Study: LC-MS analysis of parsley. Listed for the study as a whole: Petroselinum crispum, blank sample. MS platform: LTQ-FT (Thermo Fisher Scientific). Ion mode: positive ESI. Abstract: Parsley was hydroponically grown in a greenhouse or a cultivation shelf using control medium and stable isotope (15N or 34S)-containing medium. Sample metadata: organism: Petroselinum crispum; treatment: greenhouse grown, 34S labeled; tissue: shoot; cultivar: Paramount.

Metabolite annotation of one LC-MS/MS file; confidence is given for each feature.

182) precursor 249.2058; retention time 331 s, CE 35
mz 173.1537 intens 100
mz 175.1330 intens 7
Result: Ion C13H29O4+, likely [M+H]+ of C13H28O4; structure open. Likely class: Organooxygen compounds. Estimated probability 0.97.
Annotated peaks: 173.1537 C10H21O2+ loss of C3H8O2; 175.1330 C9H19O3+ loss of C4H10O

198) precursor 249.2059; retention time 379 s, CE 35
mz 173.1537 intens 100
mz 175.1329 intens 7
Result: Ion C13H29O4+, likely [M+H]+ of C13H28O4; structure open. Likely class: Organooxygen compounds. Estimated probability 0.97.
Annotated peaks: 173.1537 C10H21O2+ loss of C3H8O2; 175.1329 C9H19O3+ loss of C4H10O

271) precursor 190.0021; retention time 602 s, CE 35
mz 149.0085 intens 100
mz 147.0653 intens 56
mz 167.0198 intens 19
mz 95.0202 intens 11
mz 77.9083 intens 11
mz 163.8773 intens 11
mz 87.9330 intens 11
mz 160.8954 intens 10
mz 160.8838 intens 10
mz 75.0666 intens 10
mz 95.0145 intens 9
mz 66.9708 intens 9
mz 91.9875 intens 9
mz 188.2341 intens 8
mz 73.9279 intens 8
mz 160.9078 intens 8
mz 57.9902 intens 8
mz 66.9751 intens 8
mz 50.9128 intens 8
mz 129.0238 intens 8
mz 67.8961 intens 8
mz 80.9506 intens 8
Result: Not annotated.

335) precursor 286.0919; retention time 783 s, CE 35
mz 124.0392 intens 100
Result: Ion formula C12H16NO7+; adduct and structure open. Estimated probability 1.00.
Annotated peaks: 124.0392 C6H6NO2+

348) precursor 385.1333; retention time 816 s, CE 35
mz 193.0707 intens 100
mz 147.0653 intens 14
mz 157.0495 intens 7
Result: Ion formula C14H25O12+; adduct and structure open. Estimated probability 0.91.
Annotated peaks: 147.0653 C6H11O4+; 157.0495 C7H9O4+; 193.0707 C7H13O6+

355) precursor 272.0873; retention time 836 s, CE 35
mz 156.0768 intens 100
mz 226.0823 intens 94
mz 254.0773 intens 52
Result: Ion C10H14N3O6+, likely [M+H]+ of C10H13N3O6; structure open. Likely class: Carboxylic acids and derivatives. Estimated probability 0.99.
Ranked candidates for C10H13N3O6 [M+H]+: O=C(CC(O)C(=O)O)NC(Cc1cnc[nH]1)C(=O)O (0.24); O=C(O)CC(O)C(=O)NC(Cc1cnc[nH]1)C(=O)O (in silico) (0.18); not listed (0.58)
Annotated peaks: 156.0768 C6H10N3O2+; 226.0823 C9H12N3O4+ loss of CH2O2; 254.0773 C10H12N3O5+ loss of H2O

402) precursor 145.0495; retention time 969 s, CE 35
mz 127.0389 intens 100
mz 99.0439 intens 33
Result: Ion formula C6H9O4+; adduct and structure open. Estimated probability 1.00.
Annotated peaks: 99.0439 C5H7O2+ loss of CH2O2; 127.0389 C6H7O3+ loss of H2O

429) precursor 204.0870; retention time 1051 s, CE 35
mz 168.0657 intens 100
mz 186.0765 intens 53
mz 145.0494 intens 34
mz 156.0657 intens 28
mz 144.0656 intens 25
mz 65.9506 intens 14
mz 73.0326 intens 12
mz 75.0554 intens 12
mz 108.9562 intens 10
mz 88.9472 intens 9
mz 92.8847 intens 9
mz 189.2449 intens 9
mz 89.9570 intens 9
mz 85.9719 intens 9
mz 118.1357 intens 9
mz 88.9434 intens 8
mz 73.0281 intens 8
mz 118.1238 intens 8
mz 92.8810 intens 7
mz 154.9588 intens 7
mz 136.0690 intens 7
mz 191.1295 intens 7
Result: Ion formula C8H14NO5+; adduct and structure open. Estimated probability 0.92.
Annotated peaks: 73.0281 C3H5O2+; 144.0656 C6H10NO3+ loss of C2H4O2; 145.0494 C6H9O4+ loss of C2H5NO; 156.0657 C7H10NO3+ loss of CH4O2; 168.0657 C8H10NO3+ loss of 2 H2O; 186.0765 C8H12NO4+ loss of H2O
